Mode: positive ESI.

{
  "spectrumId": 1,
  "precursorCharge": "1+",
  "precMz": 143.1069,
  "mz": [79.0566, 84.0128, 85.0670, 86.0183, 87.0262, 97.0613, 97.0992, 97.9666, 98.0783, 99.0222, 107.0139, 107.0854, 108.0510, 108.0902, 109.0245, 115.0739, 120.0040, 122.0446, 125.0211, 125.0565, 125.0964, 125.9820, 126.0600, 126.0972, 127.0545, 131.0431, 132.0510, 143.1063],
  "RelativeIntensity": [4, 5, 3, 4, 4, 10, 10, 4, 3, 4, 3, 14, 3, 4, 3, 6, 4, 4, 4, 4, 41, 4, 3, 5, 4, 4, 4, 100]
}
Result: Composition C8H15O2+; not identified further. Likely class: Lactones. Retention time: 0.9 min.
Possible structures for C8H14O2 [M+H]+ (probability): 23% CCCC1CCCC(=O)O1 | 5% 2-ethyl-2-methyloxan-3-one, CCC1(C)OCCCC1=O | 4% 7-ethyloxepan-2-one, CCC1CCCCC(=O)O1 | 4% gamma-Octanolactone, CCCCC1CCC(=O)O1 | 64% not listed
Fragment ions: 143.1063 C8H15O2+ precursor | 125.0964 C8H13O+ loss of H2O | 107.0854 C8H11+ loss of 2 H2O

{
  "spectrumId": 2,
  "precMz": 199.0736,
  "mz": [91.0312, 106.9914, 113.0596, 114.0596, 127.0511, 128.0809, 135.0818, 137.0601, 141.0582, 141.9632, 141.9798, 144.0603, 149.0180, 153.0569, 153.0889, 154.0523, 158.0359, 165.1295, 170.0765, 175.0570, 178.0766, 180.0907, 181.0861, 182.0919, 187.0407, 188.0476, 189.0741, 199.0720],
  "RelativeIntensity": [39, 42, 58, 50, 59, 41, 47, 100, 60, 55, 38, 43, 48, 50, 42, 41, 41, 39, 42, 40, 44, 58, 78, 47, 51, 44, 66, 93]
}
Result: Unassigned. Retention time: 1.0 min.

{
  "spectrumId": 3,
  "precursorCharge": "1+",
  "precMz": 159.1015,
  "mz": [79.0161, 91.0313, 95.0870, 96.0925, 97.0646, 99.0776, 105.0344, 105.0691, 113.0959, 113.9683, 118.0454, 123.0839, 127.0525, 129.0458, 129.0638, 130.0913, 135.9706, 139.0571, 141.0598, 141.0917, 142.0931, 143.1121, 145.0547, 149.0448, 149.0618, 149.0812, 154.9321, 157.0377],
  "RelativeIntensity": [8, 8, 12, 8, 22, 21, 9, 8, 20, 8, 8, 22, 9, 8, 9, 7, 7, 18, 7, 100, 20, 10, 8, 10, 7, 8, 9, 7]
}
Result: Composition C8H15O3+; not identified further. Retention time: 1.7 min.
Fragment ions: 141.0917 C8H13O2+ loss of H2O | 113.0959 C7H13O+ loss of CH2O2 | 105.0691 C8H9+ loss of 3 H2O | 97.0646 C6H9O+ loss of C2H6O2 | 95.0870 C7H11+ loss of CH2O2 + H2O

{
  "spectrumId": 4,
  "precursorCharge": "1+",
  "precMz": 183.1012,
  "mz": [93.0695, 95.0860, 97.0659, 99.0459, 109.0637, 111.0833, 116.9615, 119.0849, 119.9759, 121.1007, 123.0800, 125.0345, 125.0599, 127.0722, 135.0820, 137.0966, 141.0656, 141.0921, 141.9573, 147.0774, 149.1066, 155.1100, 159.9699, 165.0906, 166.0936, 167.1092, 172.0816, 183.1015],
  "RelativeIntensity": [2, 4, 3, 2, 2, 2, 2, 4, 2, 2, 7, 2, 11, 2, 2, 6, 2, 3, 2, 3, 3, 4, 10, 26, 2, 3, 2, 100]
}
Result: Composition C10H15O3+; not identified further. Retention time: 2.0 min.
Fragment ions: 183.1015 C10H15O3+ precursor | 165.0906 C10H13O2+ loss of H2O | 141.0921 C8H13O2+ loss of C2H2O | 137.0966 C9H13O+ loss of CH2O2 | 135.0820 C9H11O+ loss of CH4O2 | 125.0599 C7H9O2+ loss of C3H6O | 123.0800 C8H11O+ loss of C2H4O2 | 121.1007 C9H13+ loss of CH2O3 | 119.0849 C9H11+ loss of CH2O2 + H2O | 109.0637 C7H9O+ loss of C3H6O2 | 97.0659 C6H9O+ loss of C4H6O2 | 95.0860 C7H11+ loss of C3H4O3 | 93.0695 C7H9+ loss of C3H6O3

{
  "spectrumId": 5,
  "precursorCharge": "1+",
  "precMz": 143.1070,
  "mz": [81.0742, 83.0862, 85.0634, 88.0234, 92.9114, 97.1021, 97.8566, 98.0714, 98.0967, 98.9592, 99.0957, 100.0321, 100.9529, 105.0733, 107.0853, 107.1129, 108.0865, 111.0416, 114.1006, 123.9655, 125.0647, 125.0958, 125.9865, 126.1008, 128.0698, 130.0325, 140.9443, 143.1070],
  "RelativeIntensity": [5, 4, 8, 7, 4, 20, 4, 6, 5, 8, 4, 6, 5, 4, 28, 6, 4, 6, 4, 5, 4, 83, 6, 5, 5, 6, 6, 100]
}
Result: Composition C8H15O2+; not identified further. Retention time: 2.0 min.
Possible structures for C8H14O2 [M+H]+ (probability): 9% 4,6-dimethyloxepan-2-one, CC1COC(=O)CC(C)C1 | 6% CCCC1CCCC(=O)O1 | 5% 5,7-dimethyloxepan-2-one, CC1CCC(=O)OC(C)C1 | 4% gamma-Octanolactone, CCCCC1CCC(=O)O1 | 76% not listed
Fragment ions: 143.1070 C8H15O2+ precursor | 125.0958 C8H13O+ loss of H2O | 107.0853 C8H11+ loss of 2 H2O | 97.1021 C7H13+ loss of CH2O2 | 85.0634 C5H9O+ loss of C3H6O | 83.0862 C6H11+ loss of C2H4O2

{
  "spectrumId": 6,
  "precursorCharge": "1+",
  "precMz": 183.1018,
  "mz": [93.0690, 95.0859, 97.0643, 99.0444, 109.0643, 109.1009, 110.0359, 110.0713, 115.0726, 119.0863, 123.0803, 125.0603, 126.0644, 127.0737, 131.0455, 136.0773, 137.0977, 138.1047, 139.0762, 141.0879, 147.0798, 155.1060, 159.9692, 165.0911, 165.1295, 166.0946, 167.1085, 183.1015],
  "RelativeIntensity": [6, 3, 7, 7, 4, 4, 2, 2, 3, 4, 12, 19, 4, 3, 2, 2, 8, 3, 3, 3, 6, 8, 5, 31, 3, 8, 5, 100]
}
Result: Composition C10H15O3+; not identified further. Retention time: 2.1 min.
Fragment ions: 183.1015 C10H15O3+ precursor | 165.0911 C10H13O2+ loss of H2O | 155.1060 C9H15O2+ loss of CO | 147.0798 C10H11O+ loss of 2 H2O | 139.0762 C8H11O2+ loss of C2H4O | 137.0977 C9H13O+ loss of CH2O2 | 125.0603 C7H9O2+ loss of C3H6O | 123.0803 C8H11O+ loss of C2H4O2 | 119.0863 C9H11+ loss of CH2O2 + H2O | 109.1009 C8H13+ loss of C2H2O3 | 109.0643 C7H9O+ loss of C3H6O2 | 99.0444 C5H7O2+ loss of C5H8O | 97.0643 C6H9O+ loss of C4H6O2 | 95.0859 C7H11+ loss of C3H4O3 | 93.0690 C7H9+ loss of C3H6O3

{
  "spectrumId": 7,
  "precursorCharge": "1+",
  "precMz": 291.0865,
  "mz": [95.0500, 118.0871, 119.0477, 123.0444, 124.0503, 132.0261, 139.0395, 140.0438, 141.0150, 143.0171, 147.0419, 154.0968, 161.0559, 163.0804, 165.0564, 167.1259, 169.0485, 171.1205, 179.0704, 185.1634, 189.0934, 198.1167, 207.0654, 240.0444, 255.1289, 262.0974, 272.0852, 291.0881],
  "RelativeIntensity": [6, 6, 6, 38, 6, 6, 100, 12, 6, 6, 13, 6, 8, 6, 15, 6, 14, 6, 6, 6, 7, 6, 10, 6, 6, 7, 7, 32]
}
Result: Composition C15H15O6+; not identified further. Likely class: Flavonoids. Retention time: 2.1 min.
Possible structures for C15H14O6 [M+H]+ (probability): 24% epicatechin, Oc1cc(O)c2c(c1)OC(c1ccc(O)c(O)c1)C(O)C2 | 13% 2-(2,3-dihydroxyphenyl)-3,4-dihydro-2H-chromene-3,5,7-triol, Oc1cc(O)c2c(c1)OC(c1cccc(O)c1O)C(O)C2 | 6% 3`,4,4`,5,7-Pentahydroxyflavan, Oc1cc(O)c2c(c1)OC(c1ccc(O)c(O)c1)CC2O | 57% not listed
Fragment ions: 291.0881 C15H15O6+ precursor | 207.0654 C11H11O4+ loss of C4H4O2 | 179.0704 C10H11O3+ | 169.0485 C8H9O4+ | 139.0395 C7H7O3+ | 123.0444 C7H7O2+ | 95.0500 C6H7O+

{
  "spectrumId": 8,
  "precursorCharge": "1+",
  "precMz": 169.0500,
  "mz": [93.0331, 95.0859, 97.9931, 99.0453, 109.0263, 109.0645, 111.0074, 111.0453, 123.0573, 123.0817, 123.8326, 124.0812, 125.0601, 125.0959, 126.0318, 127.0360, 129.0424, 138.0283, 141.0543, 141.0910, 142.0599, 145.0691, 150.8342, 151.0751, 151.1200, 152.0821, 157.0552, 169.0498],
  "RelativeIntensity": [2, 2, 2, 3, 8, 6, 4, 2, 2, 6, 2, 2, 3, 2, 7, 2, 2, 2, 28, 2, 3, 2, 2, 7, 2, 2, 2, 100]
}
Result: Composition C8H9O4+; not identified further. Retention time: 2.2 min.
Fragment ions: 169.0498 C8H9O4+ precursor | 141.0543 C7H9O3+ loss of CO | 125.0601 C7H9O2+ loss of CO2 | 111.0453 C6H7O2+ loss of C2H2O2 | 111.0074 C5H3O3+ loss of C3H6O | 99.0453 C5H7O2+ loss of C3H2O2 | 93.0331 C6H5O+ loss of C2H4O3

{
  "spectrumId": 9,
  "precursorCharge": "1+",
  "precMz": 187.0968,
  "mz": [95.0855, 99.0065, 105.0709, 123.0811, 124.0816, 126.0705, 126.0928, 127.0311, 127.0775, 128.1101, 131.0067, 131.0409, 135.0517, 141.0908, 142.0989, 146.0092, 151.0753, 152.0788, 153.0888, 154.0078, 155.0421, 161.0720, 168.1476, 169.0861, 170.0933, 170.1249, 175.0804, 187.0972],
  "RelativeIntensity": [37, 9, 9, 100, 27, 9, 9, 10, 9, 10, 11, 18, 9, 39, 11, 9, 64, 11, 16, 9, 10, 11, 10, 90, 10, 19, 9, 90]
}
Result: Composition C9H15O4+; not identified further. Retention time: 2.4 min.
Fragment ions: 187.0972 C9H15O4+ precursor | 169.0861 C9H13O3+ loss of H2O | 151.0753 C9H11O2+ loss of 2 H2O | 141.0908 C8H13O2+ loss of CH2O2 | 123.0811 C8H11O+ loss of CH2O2 + H2O | 105.0709 C8H9+ loss of CH6O4 | 99.0065 C4H3O3+ loss of C5H12O | 95.0855 C7H11+ loss of C2H4O4

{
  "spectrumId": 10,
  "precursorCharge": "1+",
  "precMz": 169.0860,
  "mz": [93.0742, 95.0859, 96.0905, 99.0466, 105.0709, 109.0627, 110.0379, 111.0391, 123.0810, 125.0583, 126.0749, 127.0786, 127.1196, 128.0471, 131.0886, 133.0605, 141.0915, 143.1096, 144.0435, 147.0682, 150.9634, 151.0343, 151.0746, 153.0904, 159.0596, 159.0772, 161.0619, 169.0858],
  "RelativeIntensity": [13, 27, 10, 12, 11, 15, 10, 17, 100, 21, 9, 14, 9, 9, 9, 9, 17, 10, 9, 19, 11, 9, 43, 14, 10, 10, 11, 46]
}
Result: Composition C9H13O3+; not identified further. Retention time: 2.4 min.
Fragment ions: 169.0858 C9H13O3+ precursor | 151.0746 C9H11O2+ loss of H2O | 141.0915 C8H13O2+ loss of CO | 125.0583 C7H9O2+ loss of C2H4O | 123.0810 C8H11O+ loss of CH2O2 | 105.0709 C8H9+ loss of CH2O2 + H2O | 95.0859 C7H11+ loss of C2H2O3

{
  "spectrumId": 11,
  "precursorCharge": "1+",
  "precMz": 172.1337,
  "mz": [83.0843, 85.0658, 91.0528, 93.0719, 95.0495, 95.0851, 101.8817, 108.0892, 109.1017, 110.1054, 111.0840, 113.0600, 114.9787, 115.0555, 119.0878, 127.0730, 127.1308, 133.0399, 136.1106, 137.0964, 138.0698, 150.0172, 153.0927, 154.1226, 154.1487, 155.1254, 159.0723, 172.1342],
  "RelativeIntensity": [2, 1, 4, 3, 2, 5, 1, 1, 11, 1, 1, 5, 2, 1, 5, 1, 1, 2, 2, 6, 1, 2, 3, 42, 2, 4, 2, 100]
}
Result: Composition C9H18NO2+; not identified further. May be an in-source fragment. Retention time: 2.6 min.
Fragment ions: 172.1342 C9H18NO2+ precursor | 154.1226 C9H16NO+ loss of H2O | 137.0964 C9H13O+ loss of H2O + NH3 | 113.0600 C6H9O2+ loss of C3H9N | 109.1017 C8H13+ loss of CH5NO2 | 95.0851 C7H11+ loss of C2H7NO2

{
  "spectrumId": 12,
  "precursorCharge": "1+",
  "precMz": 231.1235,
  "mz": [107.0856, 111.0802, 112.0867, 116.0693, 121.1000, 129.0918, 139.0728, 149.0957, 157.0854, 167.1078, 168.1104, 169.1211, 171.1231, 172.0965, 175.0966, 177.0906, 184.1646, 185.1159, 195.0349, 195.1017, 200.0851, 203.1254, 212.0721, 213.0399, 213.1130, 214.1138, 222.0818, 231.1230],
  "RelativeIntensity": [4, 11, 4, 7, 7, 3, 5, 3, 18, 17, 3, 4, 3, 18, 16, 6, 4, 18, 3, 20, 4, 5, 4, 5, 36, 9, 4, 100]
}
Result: Composition C11H19O5+; not identified further. Retention time: 2.7 min.
Fragment ions: 231.1230 C11H19O5+ precursor | 213.1130 C11H17O4+ loss of H2O | 195.1017 C11H15O3+ loss of 2 H2O | 185.1159 C10H17O3+ loss of CH2O2 | 177.0906 C11H13O2+ loss of 3 H2O | 175.0966 C8H15O4+ loss of C3H4O | 169.1211 C10H17O2+ loss of CH2O3 | 167.1078 C10H15O2+ loss of CH2O2 + H2O | 157.0854 C8H13O3+ loss of C3H6O2 | 149.0957 C10H13O+ loss of CH6O4 | 129.0918 C7H13O2+ | 121.1000 C9H13+ | 111.0802 C7H11O+ | 107.0856 C8H11+

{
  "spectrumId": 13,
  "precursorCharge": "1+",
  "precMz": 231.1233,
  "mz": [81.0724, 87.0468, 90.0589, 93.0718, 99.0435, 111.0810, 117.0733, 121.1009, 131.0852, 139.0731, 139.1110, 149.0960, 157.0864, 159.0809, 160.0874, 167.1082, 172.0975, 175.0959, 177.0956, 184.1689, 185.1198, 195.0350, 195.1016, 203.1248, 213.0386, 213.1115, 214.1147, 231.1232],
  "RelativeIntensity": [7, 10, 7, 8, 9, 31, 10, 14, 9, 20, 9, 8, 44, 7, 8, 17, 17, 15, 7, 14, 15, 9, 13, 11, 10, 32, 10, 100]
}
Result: Composition C11H19O5+; not identified further. Retention time: 2.7 min.
Fragment ions: 231.1232 C11H19O5+ precursor | 213.1115 C11H17O4+ loss of H2O | 195.1016 C11H15O3+ loss of 2 H2O | 175.0959 C8H15O4+ loss of C3H4O | 167.1082 C10H15O2+ loss of CH2O2 + H2O | 159.0809 C11H11O+ loss of H8O4 | 157.0864 C8H13O3+ loss of C3H6O2 | 149.0960 C10H13O+ loss of CH6O4 | 139.1110 C9H15O+ loss of C2H4O4 | 131.0852 C10H11+ | 121.1009 C9H13+ | 111.0810 C7H11O+ | 99.0435 C5H7O2+

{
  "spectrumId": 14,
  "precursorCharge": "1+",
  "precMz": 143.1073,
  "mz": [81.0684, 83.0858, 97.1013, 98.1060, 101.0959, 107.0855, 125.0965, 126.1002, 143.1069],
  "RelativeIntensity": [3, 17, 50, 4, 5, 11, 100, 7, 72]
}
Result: Composition C8H15O2+; not identified further. Likely class: Lactones. Retention time: 2.8 min.
Fragment ions: 143.1069 C8H15O2+ precursor | 125.0965 C8H13O+ loss of H2O | 107.0855 C8H11+ loss of 2 H2O | 101.0959 C6H13O+ loss of C2H2O | 97.1013 C7H13+ loss of CH2O2 | 83.0858 C6H11+ loss of C2H4O2

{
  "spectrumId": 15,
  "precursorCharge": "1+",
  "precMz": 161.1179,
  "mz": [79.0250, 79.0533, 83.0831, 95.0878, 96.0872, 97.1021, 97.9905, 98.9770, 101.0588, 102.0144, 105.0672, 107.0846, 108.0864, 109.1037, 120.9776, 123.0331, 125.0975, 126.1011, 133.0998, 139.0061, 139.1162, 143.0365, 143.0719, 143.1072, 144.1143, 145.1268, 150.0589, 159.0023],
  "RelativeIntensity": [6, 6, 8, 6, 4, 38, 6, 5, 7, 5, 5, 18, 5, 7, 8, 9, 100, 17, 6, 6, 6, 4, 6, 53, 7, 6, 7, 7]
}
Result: Likely formula C8H16O3 ([M+H]+, ion C8H17O3+). Retention time: 2.9 min.
Possible structures for C8H16O3 [M+H]+ (probability): 39% 3-Hydroxyoctanoic acid, CCCCCC(O)CC(=O)O | 17% 7-Hydroxyoctanoic acid, CC(O)CCCCCC(=O)O | 15% 8-Hydroxyoctanoic acid, O=C(O)CCCCCCCO | 4% 4-hydroxy-octanoic acid, CCCCC(O)CCC(=O)O | 25% not listed
Fragment ions: 143.1072 C8H15O2+ loss of H2O | 125.0975 C8H13O+ loss of 2 H2O | 107.0846 C8H11+ loss of 3 H2O | 101.0588 C5H9O2+ loss of C3H8O | 97.1021 C7H13+ loss of CH2O2 + H2O | 79.0533 C6H7+ loss of C2H10O3

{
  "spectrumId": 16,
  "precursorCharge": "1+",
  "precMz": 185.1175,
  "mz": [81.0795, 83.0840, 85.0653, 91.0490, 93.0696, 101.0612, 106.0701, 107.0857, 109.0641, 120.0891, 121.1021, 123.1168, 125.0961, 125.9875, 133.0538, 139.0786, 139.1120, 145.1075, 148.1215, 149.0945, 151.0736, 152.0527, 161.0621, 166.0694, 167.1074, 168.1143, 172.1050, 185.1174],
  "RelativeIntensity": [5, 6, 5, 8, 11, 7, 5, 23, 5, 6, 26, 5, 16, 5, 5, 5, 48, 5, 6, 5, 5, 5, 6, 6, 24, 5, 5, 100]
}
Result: Composition C10H17O3+; not identified further. Retention time: 3.0 min.
Possible structures for C10H16O3 [M+H]+ (probability): 10% CC12CCC(=O)OC1CCCCO2 | 7% 1,6,6-trimethyl-2,7-dioxabicyclo[3.2.2]nonan-3-one, CC12CCC(CC(=O)O1)C(C)(C)O2 | 4% CC(=O)CCC1CC(=O)OC1(C)C | 79% not listed
Fragment ions: 185.1174 C10H17O3+ precursor | 167.1074 C10H15O2+ loss of H2O | 139.1120 C9H15O+ loss of CH2O2 | 125.0961 C8H13O+ loss of C2H4O2 | 123.1168 C9H15+ loss of CH2O3 | 121.1021 C9H13+ loss of CH2O2 + H2O | 109.0641 C7H9O+ loss of C3H8O2 | 107.0857 C8H11+ loss of C2H6O3 | 101.0612 C5H9O2+ loss of C5H8O | 93.0696 C7H9+ loss of C3H8O3 | 85.0653 C5H9O+

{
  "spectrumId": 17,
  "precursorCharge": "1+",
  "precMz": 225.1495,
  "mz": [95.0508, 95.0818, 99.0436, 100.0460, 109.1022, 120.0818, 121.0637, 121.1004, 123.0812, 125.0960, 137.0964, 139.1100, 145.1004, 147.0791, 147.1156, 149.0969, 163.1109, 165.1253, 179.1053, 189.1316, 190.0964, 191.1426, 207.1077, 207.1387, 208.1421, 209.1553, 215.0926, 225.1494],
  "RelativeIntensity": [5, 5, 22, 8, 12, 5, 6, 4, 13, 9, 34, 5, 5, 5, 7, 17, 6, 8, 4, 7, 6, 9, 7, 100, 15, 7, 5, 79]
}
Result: Likely formula C13H20O3 ([M+H]+, ion C13H21O3+). Retention time: 3.2 min.
Fragment ions: 225.1494 C13H21O3+ precursor | 207.1387 C13H19O2+ loss of H2O | 179.1053 C11H15O2+ loss of C2H6O | 163.1109 C11H15O+ loss of C2H6O2 | 149.0969 C10H13O+ loss of C3H8O2 | 147.1156 C11H15+ loss of C2H6O3 | 147.0791 C10H11O+ loss of C3H10O2 | 145.1004 C11H13+ loss of C2H8O3 | 137.0964 C9H13O+ loss of C4H8O2 | 125.0960 C8H13O+ | 123.0812 C8H11O+ | 121.1004 C9H13+ | 121.0637 C8H9O+ | 109.1022 C8H13+ | 99.0436 C5H7O2+ | 95.0508 C6H7O+

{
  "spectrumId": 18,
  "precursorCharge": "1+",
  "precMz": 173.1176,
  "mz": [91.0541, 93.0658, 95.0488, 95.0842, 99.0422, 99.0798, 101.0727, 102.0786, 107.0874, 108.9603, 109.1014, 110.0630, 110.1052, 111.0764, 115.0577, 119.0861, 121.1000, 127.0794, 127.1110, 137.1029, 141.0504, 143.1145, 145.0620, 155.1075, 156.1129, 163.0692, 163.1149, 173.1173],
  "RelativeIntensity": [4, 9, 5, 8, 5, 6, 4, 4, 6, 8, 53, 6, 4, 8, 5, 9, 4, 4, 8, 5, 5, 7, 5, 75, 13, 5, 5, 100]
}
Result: Likely formula C9H16O3 ([M+H]+, ion C9H17O3+). Retention time: 3.4 min.
Fragment ions: 173.1173 C9H17O3+ precursor | 155.1075 C9H15O2+ loss of H2O | 127.1110 C8H15O+ loss of CH2O2 | 119.0861 C9H11+ loss of 3 H2O | 109.1014 C8H13+ loss of CH2O2 + H2O | 99.0798 C6H11O+ loss of C3H6O2 | 95.0842 C7H11+ loss of C2H6O3 | 95.0488 C6H7O+ loss of C3H10O2 | 91.0541 C7H7+ loss of C2H10O3

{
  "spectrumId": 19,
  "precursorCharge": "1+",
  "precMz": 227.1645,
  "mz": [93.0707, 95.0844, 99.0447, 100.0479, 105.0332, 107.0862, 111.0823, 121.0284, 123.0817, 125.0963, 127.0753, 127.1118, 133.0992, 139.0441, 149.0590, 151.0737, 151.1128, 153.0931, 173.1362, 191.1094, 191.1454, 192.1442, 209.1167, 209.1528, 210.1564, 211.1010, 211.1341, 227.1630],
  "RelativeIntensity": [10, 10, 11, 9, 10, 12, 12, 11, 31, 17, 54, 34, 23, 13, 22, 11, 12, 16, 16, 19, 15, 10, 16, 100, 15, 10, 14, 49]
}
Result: Composition C13H23O3+; not identified further. Retention time: 3.6 min.
Fragment ions: 227.1630 C13H23O3+ precursor | 211.1341 C12H19O3+ loss of CH4 | 209.1528 C13H21O2+ loss of H2O | 151.1128 C10H15O+ loss of C3H8O2 | 127.1118 C8H15O+ | 127.0753 C7H11O2+ | 125.0963 C8H13O+ | 123.0817 C8H11O+ | 107.0862 C8H11+ | 105.0332 C7H5O+ | 99.0447 C5H7O2+ | 95.0844 C7H11+ | 93.0707 C7H9+

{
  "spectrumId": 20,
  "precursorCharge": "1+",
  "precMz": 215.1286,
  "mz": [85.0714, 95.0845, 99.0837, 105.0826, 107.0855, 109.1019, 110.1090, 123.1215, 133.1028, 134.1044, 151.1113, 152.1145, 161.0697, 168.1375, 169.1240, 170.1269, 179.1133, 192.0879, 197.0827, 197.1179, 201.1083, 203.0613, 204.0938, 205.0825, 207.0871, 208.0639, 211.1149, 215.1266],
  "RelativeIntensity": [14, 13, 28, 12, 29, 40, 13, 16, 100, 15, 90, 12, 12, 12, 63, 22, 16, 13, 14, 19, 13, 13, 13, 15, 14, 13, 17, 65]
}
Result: Composition C11H19O4+; not identified further. Retention time: 3.9 min.
Fragment ions: 215.1266 C11H19O4+ precursor | 197.1179 C11H17O3+ loss of H2O | 169.1240 C10H17O2+ loss of CH2O2 | 151.1113 C10H15O+ loss of CH2O2 + H2O | 133.1028 C10H13+ loss of CH6O4 | 109.1019 C8H13+ | 107.0855 C8H11+ | 95.0845 C7H11+

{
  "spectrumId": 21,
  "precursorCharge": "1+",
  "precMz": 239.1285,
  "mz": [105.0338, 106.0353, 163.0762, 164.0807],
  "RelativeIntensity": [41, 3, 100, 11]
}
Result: Likely formula C13H18O4 ([M+H]+, ion C13H19O4+). Likely class: Benzene and substituted derivatives. Retention time: 4.0 min.
Possible structures for C13H18O4 [M+H]+ (probability): 30% 1-(2-hydroxypropoxy)propan-2-yl benzoate, CC(O)COCC(C)OC(=O)c1ccccc1 | 12% 3-(3-hydroxypropoxy)propyl benzoate, O=C(OCCCOCCCO)c1ccccc1 | 6% 2-(2-hydroxypropoxy)propyl benzoate, CC(O)COC(C)COC(=O)c1ccccc1 | 6% 1-(1-hydroxypropan-2-yloxy)propan-2-yl benzoate, CC(CO)OCC(C)OC(=O)c1ccccc1 | 3% 2-(1-hydroxypropan-2-yloxy)propyl benzoate, CC(CO)OC(C)COC(=O)c1ccccc1 | 43% not listed
Fragment ions: 163.0762 C10H11O2+ loss of C3H8O2 | 105.0338 C7H5O+

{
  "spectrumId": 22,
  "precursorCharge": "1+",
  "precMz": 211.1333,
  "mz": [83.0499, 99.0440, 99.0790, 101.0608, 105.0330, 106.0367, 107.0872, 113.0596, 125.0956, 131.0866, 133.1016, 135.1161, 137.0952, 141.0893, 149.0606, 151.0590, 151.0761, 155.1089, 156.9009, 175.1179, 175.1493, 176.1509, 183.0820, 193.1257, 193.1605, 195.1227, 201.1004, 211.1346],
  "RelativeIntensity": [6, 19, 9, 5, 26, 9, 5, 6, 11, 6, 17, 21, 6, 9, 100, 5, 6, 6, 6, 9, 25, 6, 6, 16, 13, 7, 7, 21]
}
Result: Composition C12H19O3+; not identified further. Retention time: 4.0 min.
Fragment ions: 211.1346 C12H19O3+ precursor | 151.0761 C9H11O2+ loss of C3H8O | 149.0606 C9H9O2+ loss of C3H10O | 137.0952 C9H13O+ loss of C3H6O2 | 135.1161 C10H15+ loss of C2H4O3 | 133.1016 C10H13+ loss of C2H6O3 | 131.0866 C10H11+ loss of C2H8O3 | 125.0956 C8H13O+ loss of C4H6O2 | 113.0596 C6H9O2+ loss of C6H10O | 105.0330 C7H5O+ | 101.0608 C5H9O2+ | 99.0790 C6H11O+ | 99.0440 C5H7O2+ | 83.0499 C5H7O+

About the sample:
Species: Homo sapiens
Instrument: maXis (Bruker Daltonics maXis series)
Preparation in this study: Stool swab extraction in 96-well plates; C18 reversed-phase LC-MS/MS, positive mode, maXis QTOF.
Sample metadata: material: human stool
Data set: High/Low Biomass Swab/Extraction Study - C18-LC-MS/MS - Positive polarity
